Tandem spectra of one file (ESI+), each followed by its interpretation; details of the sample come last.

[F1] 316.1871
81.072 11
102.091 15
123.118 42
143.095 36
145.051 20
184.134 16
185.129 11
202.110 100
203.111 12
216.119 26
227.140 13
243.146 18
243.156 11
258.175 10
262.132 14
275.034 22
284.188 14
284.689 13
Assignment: No confident match or formula. It comes off at 754 s.

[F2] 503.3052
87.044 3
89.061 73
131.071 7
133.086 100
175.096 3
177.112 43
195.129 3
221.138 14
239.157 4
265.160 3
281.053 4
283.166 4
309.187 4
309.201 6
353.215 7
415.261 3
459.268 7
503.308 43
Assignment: [M+H]+, C22H46O12, OCCOCCOCCOCCOCCOCCOCCOCCOCCOCCOCCO, undecaethylene glycol [level 2]. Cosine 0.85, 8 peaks. It comes off at 767 s.
Peak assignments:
  503.308 precursor
  221.138 C10H21O5+ from *CCOCCOCCOCCOCCO
  177.112 C8H17O4+ from *CCOCCOCCOCCO
  175.096 C8H15O4+
  133.086 C6H13O3+ from *CCOCCOCCO
  131.071 C6H11O3+
  89.061 C4H9O2+ from *CCOCCO
  87.044 C4H7O2+

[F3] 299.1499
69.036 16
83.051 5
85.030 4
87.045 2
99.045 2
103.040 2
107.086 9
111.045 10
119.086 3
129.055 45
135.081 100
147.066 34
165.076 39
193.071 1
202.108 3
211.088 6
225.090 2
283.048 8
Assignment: C15H23O6+; most likely C15H22O6 as [M+H]+. No structure assigned. It comes off at 815 s.
Peak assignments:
  165.076 C6H13O5+
  147.066 C6H11O4+
  135.081 C9H11O+
  129.055 C6H9O3+
  111.045 C6H7O2+
  107.086 C8H11+
  83.051 C5H7O+
Structure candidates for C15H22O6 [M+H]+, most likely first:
  Cc1ccc(C2OC(CO)C(O)C(C(O)CO)O2)cc1C: 0.07
  CCC1(c2ccccc2)OC(C(O)CO)C(C(O)CO)O1: 0.03
  not listed: 0.90

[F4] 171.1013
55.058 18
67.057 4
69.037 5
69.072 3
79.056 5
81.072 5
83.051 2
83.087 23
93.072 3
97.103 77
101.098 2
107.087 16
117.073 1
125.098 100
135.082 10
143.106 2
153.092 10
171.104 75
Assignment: Ion formula C9H15O3+; adduct and structure open. It comes off at 819 s.
Peak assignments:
  171.104 precursor
  153.092 C9H13O2+ (loss of H2O)
  135.082 C9H11O+ (loss of 2 H2O)
  125.098 C8H13O+ (loss of CH2O2)
  107.087 C8H11+ (loss of CH2O2 + H2O)
  83.087 C6H11+ (loss of C3H4O3)
Structure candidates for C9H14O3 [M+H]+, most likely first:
  3-butyl-3-methyloxolane-2,5-dione, CCCCC1(C)CC(=O)OC1=O: 0.05
  3,3,4,4-tetramethyloxane-2,6-dione, CC1(C)CC(=O)OC(=O)C1(C)C: 0.05
  3-methyl-3-propyloxane-2,6-dione, CCCC1(C)CCC(=O)OC1=O: 0.03
  not listed: 0.87

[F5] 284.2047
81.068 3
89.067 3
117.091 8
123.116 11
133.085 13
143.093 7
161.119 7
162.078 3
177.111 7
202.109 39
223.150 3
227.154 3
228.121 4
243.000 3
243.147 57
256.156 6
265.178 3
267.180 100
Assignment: C12H30NO6+; most likely C12H26O6 as [M+NH4]+. No structure assigned. It comes off at 737 s.
Peak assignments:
  267.180 C12H27O6+ (loss of NH3)
  133.085 C6H13O3+
  123.116 C9H15+
  117.091 C6H13O2+
Structure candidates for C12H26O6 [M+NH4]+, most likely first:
  3,6,9,12,15-Pentaoxaheptadecan-1-ol, CCOCCOCCOCCOCCOCCO: 0.40
  not listed: 0.60

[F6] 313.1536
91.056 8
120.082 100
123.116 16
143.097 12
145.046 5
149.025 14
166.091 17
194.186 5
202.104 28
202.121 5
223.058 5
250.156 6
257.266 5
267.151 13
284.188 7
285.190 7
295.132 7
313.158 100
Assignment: C18H21N2O3+; most likely C18H20N2O3 as [M+H]+. No structure assigned. It comes off at 833 s.
Peak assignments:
  313.158 precursor
  267.151 C17H19N2O+ (loss of CH2O2)
  149.025 C8H5O3+
  123.116 C9H15+
  120.082 C8H10N+
  91.056 C7H7+
Structure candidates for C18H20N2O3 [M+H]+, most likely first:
  Phe-Phe, NC(Cc1ccccc1)C(=O)NC(Cc1ccccc1)C(=O)O: 0.34
  not listed: 0.66

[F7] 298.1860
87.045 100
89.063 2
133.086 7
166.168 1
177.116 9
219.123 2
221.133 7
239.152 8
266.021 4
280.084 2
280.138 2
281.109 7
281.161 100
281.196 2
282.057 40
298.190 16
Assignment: C12H28NO7+; most likely C12H24O7 as [M+NH4]+. No structure assigned. It comes off at 720 s.
Peak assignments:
  298.190 precursor
  281.161 C12H25O7+ (loss of NH3)
  239.152 C10H23O6+ (loss of C2H5NO)
  133.086 C6H13O3+
  87.045 C4H7O2+
Structure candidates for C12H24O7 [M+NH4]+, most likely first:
  CC(=O)OCCOCCOCCOCCOCCO (in silico): 0.14
  O=CCOCCOCCOCCOCCOCCO: 0.10
  not listed: 0.76

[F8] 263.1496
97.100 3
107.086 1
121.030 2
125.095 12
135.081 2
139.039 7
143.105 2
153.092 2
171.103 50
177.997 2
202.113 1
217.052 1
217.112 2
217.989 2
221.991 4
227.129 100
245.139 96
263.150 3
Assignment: C12H23O6+; most likely C12H22O6 as [M+H]+. No structure assigned. It comes off at 800 s.
Peak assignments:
  263.150 precursor
  245.139 C12H21O5+ (loss of H2O)
  227.129 C12H19O4+ (loss of 2 H2O)
  171.103 C9H15O3+ (loss of C3H8O3)
  139.039 C7H7O3+
  125.095 C8H13O+

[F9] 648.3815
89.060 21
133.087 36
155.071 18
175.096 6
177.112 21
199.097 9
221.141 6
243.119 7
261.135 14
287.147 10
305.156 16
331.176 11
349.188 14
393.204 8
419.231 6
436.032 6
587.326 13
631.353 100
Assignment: C28H58NO15+; most likely C28H54O15 as [M+NH4]+. No structure assigned. It comes off at 790 s.
Peak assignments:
  631.353 C28H55O15+ (loss of NH3)
  587.326 C26H51O14+ (loss of C2H7NO)
  349.188 C16H29O8+
  331.176 C16H27O7+
  305.156 C21H21O2+
  261.135 C12H21O6+
  243.119 C19H15+
  199.097 C10H15O4+
  177.112 C8H17O4+
  175.096 C8H15O4+
  155.071 C8H11O3+
  133.087 C6H13O3+
  89.060 C4H9O2+
Structure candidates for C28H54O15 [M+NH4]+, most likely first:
  OCCOCCOCCOCCOCCOCCOC1COC2C(OCCOCCOCCOCCOCCO)COC12 (in silico): 0.08
  O=C(O)CCCCC(=O)OCCOCCOCCOCCOCCOCCOCCOCCOCCOCCOCCO: 0.05
  not listed: 0.87

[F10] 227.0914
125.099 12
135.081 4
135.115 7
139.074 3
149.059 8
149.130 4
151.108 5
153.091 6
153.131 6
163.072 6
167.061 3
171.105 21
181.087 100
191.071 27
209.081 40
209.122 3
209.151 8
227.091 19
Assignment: C11H15O5+; most likely C11H14O5 as [M+H]+. No structure assigned. It comes off at 798 s.
Peak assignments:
  227.091 precursor
  209.081 C11H13O4+ (loss of H2O)
  191.071 C11H11O3+ (loss of 2 H2O)
  181.087 C10H13O3+ (loss of CH2O2)
  153.091 C9H13O2+ (loss of C2H2O3)
  149.059 C9H9O2+ (loss of C2H6O3)

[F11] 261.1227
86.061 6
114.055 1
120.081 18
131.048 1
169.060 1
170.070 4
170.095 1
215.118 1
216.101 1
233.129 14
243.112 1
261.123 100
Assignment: [M+H]+ of C14H16N2O3. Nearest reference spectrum cyclo(Phe-4-Hyp), O=C1NC(Cc2ccccc2)C(=O)N2CC(O)CC12; the fit is partial, so an isomer is as likely. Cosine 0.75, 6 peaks. It comes off at 728 s.
Peak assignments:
  261.123 precursor
  233.129 C13H17N2O2+ (loss of CO)
  215.118 C13H15N2O+ (loss of CH2O2)
  131.048 C9H7O+
  120.081 C8H10N+
  114.055 C5H8NO2+

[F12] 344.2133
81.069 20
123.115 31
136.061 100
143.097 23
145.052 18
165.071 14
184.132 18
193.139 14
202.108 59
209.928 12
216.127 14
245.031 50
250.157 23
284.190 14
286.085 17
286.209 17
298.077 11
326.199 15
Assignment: No annotation. It comes off at 813 s.

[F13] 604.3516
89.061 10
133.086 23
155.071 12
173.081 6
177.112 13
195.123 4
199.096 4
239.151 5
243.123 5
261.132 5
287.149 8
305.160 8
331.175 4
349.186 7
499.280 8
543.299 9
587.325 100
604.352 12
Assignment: C26H54NO14+; most likely C26H50O14 as [M+NH4]+. No structure assigned. It comes off at 780 s.
Peak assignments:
  604.352 precursor
  587.325 C26H51O14+ (loss of NH3)
  543.299 C24H47O13+ (loss of C2H7NO)
  305.160 C14H25O7+
  287.149 C14H23O6+
  261.132 C12H21O6+
  243.123 C12H19O5+
  239.151 C10H23O6+
  199.096 C10H15O4+
  177.112 C8H17O4+
  173.081 C8H13O4+
  155.071 C8H11O3+
  133.086 C6H13O3+
  89.061 C4H9O2+

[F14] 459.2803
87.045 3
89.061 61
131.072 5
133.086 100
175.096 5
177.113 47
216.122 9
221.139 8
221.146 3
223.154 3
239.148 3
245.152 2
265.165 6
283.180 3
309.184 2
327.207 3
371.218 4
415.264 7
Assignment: Level 3: C20H42O11 | [M+H]+ | decaethylene glycol or isomer | OCCOCCOCCOCCOCCOCCOCCOCCOCCOCCO. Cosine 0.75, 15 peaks. It comes off at 750 s.
Peak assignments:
  265.165 C12H25O6+
  239.148 C10H23O6+
  223.154 C10H23O5+
  221.139 C10H21O5+
  177.113 C8H17O4+
  175.096 C8H15O4+
  133.086 C6H13O3+
  131.072 C6H11O3+
  89.061 C4H9O2+
  87.045 C4H7O2+

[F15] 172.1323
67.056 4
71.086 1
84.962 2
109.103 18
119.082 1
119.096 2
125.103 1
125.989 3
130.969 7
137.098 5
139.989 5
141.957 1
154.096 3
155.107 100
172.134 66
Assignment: Ion formula C9H18NO2+; adduct and structure open. It comes off at 753 s.
Peak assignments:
  172.134 precursor
  155.107 C9H15O2+ (loss of NH3)
  137.098 C9H13O+ (loss of H2O + NH3)
  109.103 C8H13+ (loss of CH5NO2)

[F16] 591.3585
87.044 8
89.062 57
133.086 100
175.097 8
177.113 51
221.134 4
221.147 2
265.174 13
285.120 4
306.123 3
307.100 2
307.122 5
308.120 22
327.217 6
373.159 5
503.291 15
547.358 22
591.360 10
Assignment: Formula C26H54O14, ion [M+H]+. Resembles HO-PEG13-OH (OCCOCCOCCOCCOCCOCCOCCOCCOCCOCCOCCOCCOCCO) but not peak for peak; possibly an isomer. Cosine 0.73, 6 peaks. It comes off at 794 s.
Peak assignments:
  591.360 precursor
  177.113 C8H17O4+
  175.097 C8H15O4+
  133.086 C6H13O3+
  89.062 C4H9O2+
  87.044 C4H7O2+

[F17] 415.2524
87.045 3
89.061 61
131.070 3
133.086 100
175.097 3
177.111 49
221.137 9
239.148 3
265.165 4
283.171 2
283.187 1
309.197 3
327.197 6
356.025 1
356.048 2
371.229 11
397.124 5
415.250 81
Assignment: Neutral formula C18H38O10 ([M+H]+); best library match Nonaethylene glycol, SMILES OCCOCCOCCOCCOCCOCCOCCOCCOCCO. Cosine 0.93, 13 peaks. It comes off at 731 s.
Peak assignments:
  371.229 C16H35O9+ (loss of C2H4O)
  265.165 C12H25O6+ from *CCOCCOCCOCCOCCOCCO
  239.148 C10H23O6+ from *OCCOCCOCCOCCOCCO
  221.137 C10H21O5+ from *CCOCCOCCOCCOCCO
  177.111 C8H17O4+ from *CCOCCOCCOCCO
  175.097 C8H15O4+
  133.086 C6H13O3+ from *CCOCCOCCO
  131.070 C6H11O3+
  89.061 C4H9O2+ from *CCOCCO
  87.045 C4H7O2+

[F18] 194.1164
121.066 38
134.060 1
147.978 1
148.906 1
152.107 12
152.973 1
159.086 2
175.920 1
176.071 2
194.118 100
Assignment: C11H16NO2+; most likely C11H15NO2 as [M+H]+. No structure assigned. It comes off at 771 s.
Peak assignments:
  194.118 precursor
  152.107 C9H14NO+ (loss of C2H2O)
  121.066 C8H9O+ (loss of C3H7NO)
Structure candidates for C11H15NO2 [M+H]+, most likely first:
  N-[2-(4-hydroxyphenyl)ethyl]-N-methylacetamide, CC(=O)N(C)CCc1ccc(O)cc1: 0.36
  not listed: 0.64

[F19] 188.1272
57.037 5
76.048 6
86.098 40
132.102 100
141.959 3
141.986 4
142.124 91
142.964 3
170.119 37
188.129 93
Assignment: C9H18NO3+; most likely C9H17NO3 as [M+H]+. No structure assigned. Likely class: Carboxylic acids and derivatives. It comes off at 778 s.
Peak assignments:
  188.129 precursor
  170.119 C9H16NO2+ (loss of H2O)
  142.124 C8H16NO+ (loss of CH2O2)
  132.102 C6H14NO2+ (loss of C3H4O)

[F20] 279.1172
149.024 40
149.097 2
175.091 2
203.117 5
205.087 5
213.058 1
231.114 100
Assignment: C14H19N2O2S+; most likely C14H18N2O2S as [M+H]+. No structure assigned. It comes off at 837 s.
Peak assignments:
  231.114 C13H15N2O2+ (loss of CH4S)
  203.117 C12H15N2O+ (loss of C2H4OS)
Structure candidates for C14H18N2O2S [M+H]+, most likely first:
  3-benzyl-6-(2-methylsulfanylethyl)piperazine-2,5-dione, CSCCC1NC(=O)C(Cc2ccccc2)NC1=O (in silico): 0.20
  not listed: 0.80

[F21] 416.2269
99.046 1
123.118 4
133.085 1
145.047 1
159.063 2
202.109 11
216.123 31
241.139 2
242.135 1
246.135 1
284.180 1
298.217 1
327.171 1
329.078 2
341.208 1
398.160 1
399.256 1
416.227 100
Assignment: C20H34NO8+; most likely C20H33NO8 as [M+H]+. No structure assigned. It comes off at 777 s.
Peak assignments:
  416.227 precursor
  216.123 C10H18NO4+
  202.109 C9H16NO4+
  133.085 C6H13O3+
  123.118 C9H15+
Structure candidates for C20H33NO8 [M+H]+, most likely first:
  COC(=O)CCC(=O)OCCN1C(C)(C)CC(OC(=O)CCC(=O)O)CC1(C)C (in silico): 0.17
  not listed: 0.83

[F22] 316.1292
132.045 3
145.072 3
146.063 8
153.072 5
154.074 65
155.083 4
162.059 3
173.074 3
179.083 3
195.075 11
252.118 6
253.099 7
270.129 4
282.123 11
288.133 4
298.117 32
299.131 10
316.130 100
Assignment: C16H18N3O4+; most likely C16H17N3O4 as [M+H]+. No structure assigned. It comes off at 831 s.
Peak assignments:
  316.130 precursor
  298.117 C16H16N3O3+ (loss of H2O)
  288.133 C15H18N3O3+ (loss of CO)
  253.099 C15H13N2O2+ (loss of CH5NO2)
  195.075 C9H11N2O3+
  155.083 C7H11N2O2+
  153.072 C12H9+
  132.045 C8H6NO+
Structure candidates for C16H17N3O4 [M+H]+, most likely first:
  Asperochramide D, O=C1NC(CC2(O)C(=O)Nc3ccccc32)C(=O)N2CCCC12: 0.11
  not listed: 0.89

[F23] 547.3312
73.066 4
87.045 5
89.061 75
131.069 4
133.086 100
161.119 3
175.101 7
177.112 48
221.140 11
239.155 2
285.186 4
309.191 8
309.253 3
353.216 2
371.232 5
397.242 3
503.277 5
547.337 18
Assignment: Ion formula C24H51O13+; adduct and structure open. It comes off at 781 s.
Peak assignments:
  547.337 precursor
  371.232 C16H35O9+
  309.191 C14H29O7+
  221.140 C10H21O5+
  177.112 C8H17O4+
  133.086 C6H13O3+
  89.061 C4H9O2+
  87.045 C4H7O2+

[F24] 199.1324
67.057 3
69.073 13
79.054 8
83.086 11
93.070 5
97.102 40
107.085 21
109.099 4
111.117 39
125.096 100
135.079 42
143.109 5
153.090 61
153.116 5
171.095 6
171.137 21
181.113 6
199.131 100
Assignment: Ion formula C11H19O3+; adduct and structure open. It comes off at 817 s.
Peak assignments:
  199.131 precursor
  171.137 C10H19O2+ (loss of CO)
  153.090 C9H13O2+ (loss of C2H6O)
  125.096 C8H13O+ (loss of C3H6O2)
  111.117 C8H15+ (loss of C3H4O3)
  107.085 C8H11+ (loss of C3H8O3)
  97.102 C7H13+
  93.070 C7H9+
  83.086 C6H11+
  79.054 C6H7+

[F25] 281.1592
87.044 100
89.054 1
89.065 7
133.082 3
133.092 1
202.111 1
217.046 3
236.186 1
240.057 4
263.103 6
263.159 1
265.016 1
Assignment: Ion formula C12H25O7+; adduct and structure open. This ion alone may not settle the call. It comes off at 720 s.
Peak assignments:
  87.044 C4H7O2+

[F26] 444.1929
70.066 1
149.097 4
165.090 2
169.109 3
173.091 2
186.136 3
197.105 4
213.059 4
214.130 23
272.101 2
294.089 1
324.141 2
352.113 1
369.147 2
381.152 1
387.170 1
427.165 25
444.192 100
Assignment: C18H30N5O6S+; most likely C18H29N5O6S as [M+H]+. No structure assigned. Likely class: Carboxylic acids and derivatives. It comes off at 799 s.
Peak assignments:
  444.192 precursor
  427.165 C18H27N4O6S+ (loss of NH3)
  387.170 C16H27N4O5S+ (loss of C2H3NO)
  369.147 C17H25N2O5S+ (loss of CH5N3O)
  324.141 C15H22N3O3S+
  214.130 C8H16N5O2+
  213.059 C10H13O3S+
  186.136 C7H16N5O+
  169.109 C7H13N4O+
  149.097 C10H13O+
  70.066 C4H8N+

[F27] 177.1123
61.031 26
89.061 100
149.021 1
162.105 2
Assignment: Ion formula C8H17O4+; adduct and structure open. It comes off at 825 s.
Peak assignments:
  89.061 C4H9O2+ (loss of C4H8O2)

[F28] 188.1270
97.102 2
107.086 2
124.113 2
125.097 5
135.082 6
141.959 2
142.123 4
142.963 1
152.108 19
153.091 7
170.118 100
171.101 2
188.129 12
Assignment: C9H18NO3+; most likely C9H17NO3 as [M+H]+. No structure assigned. It comes off at 720 s.
Peak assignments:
  188.129 precursor
  170.118 C9H16NO2+ (loss of H2O)
  153.091 C9H13O2+ (loss of H2O + NH3)
  152.108 C9H14NO+ (loss of 2 H2O)
  142.123 C8H16NO+ (loss of CH2O2)
  135.082 C9H11O+ (loss of 2 H2O + NH3)
  125.097 C8H13O+ (loss of CH5NO2)
Structure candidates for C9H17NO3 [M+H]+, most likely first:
  8-amino-7-oxononanoic acid, CC(N)C(=O)CCCCCC(=O)O: 0.28
  not listed: 0.72

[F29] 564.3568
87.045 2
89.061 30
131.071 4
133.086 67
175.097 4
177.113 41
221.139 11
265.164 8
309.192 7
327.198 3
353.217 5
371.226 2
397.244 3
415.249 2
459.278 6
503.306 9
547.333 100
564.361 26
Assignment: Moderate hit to dodecaethylene glycol, OCCOCCOCCOCCOCCOCCOCCOCCOCCOCCOCCOCCO; C24H50O13 as [M+NH4]+. The formula is firmer than the structure. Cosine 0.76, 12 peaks. It comes off at 780 s.
Peak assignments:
  564.361 precursor
  547.333 C24H51O13+ (loss of NH3)
  503.306 C22H47O12+ (loss of C2H7NO)
  309.192 C14H29O7+
  265.164 C12H25O6+
  221.139 C10H21O5+
  177.113 C8H17O4+
  175.097 C8H15O4+
  133.086 C6H13O3+
  131.071 C6H11O3+
  89.061 C4H9O2+
  87.045 C4H7O2+

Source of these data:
Instrument: TripleTOF 5600
Preparation in this study: Cell-free supernatant lyophilized, extracted with cold acetone, resuspended in water:acetonitrile 95:5. Phenyl-Hexyl nanoLC, TripleTOF 5600+ ESI positive, data-dependent acquisition.
Method: TripleTOF 5600+ positive, Phenyl-Hexyl nanoLC
Run type: pooled QC
Dataset: Untargeted Metabolomics of cell-free extracts from Aspergillus sydowii grown under low- and high-salt conditions
Keywords: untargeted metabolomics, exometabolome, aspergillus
